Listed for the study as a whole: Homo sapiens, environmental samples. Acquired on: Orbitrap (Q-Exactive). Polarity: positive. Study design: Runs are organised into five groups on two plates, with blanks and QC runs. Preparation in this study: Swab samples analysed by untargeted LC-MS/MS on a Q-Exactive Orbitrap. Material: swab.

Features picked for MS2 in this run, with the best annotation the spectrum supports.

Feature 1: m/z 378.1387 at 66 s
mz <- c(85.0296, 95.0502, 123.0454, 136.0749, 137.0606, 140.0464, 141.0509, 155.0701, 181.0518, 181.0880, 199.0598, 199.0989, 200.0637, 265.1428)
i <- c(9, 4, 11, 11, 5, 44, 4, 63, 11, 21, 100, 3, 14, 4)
label <- c(NA, "C6H7O+", NA, NA, "C8H9O2+", "C7H8O3+•", NA, "C8H11O3+", "C12H7NO+•", "C13H11N+•", "C9H11O5+", NA, NA, NA)
Result: Composition C15H24NO10+; not identified further. Likely class: Tannins.

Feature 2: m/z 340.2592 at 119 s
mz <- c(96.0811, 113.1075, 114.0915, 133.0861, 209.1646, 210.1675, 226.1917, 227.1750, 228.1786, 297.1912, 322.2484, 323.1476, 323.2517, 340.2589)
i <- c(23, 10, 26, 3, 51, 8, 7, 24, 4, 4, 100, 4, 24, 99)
label <- c("C6H10N+", "C6H13N2+", "C6H12NO+", NA, "C12H21N2O+", NA, "C12H24N3O+", "C12H23N2O2+", NA, NA, "C18H32N3O2+", NA, NA, "C18H34N3O3+ (precursor)")
Result: Composition C18H34N3O3+; not identified further.

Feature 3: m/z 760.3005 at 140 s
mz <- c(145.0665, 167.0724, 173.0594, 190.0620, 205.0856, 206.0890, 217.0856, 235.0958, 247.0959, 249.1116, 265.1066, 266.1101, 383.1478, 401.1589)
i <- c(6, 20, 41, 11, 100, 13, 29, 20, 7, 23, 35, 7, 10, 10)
label <- c(NA, "C12H9N+•", "C11H9O2+", "C11H10O3+•", "C12H13O3+", NA, "C13H13O3+", "C13H15O4+", "C14H15O4+", "C14H17O4+", "C14H17O5+", NA, "C22H23O6+", "C22H25O7+")
Result: Composition C34H50NO18+; not identified further. Likely class: Lignan glycosides.

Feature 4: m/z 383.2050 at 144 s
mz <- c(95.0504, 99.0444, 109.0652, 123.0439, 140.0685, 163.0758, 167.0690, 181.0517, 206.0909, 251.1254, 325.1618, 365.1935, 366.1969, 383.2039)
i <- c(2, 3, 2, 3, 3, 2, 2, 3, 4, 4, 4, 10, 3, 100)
label <- c(NA, "C5H7O2+", "C7H9O+", "C7H7O2+", NA, "C10H11O2+", NA, NA, NA, "C12H20NaO4+", "C15H26NaO6+", "C18H30NaO6+", NA, "C18H32NaO7+ (precursor)")
Result: C18H32NaO7+; most likely C18H32O7 as [M+Na]+. No structure assigned.

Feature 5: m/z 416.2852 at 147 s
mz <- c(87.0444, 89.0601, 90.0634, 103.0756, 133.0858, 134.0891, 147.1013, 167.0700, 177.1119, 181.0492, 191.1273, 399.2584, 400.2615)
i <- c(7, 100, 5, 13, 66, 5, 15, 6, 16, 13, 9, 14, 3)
label <- c("C4H7O2+", "C4H9O2+", NA, "C5H11O2+", "C6H13O3+", NA, "C7H15O3+", "C9H11O3+", "C8H17O4+", "C9H9O4+", "C9H19O4+", "C18H39O9+", NA)
Result: C18H42NO9+; most likely C18H38O9 as [M+NH4]+. No structure assigned. Likely class: Organooxygen compounds.
Ranked candidates for C18H38O9 [M+NH4]+: CC(O)COC(C)COCCOCCOCCOCCOCCOCCO (in silico): 0.13 | COCCOCCOCCOCCOCCOCCOCCOCCCO: 0.05 | COCCOCCOCCOCCOCCOCCOCCOCCOC: 0.05 | CC(CO)OCC(C)OCCOCCOCCOCCOCCOCCO (in silico): 0.03 | other: 0.74
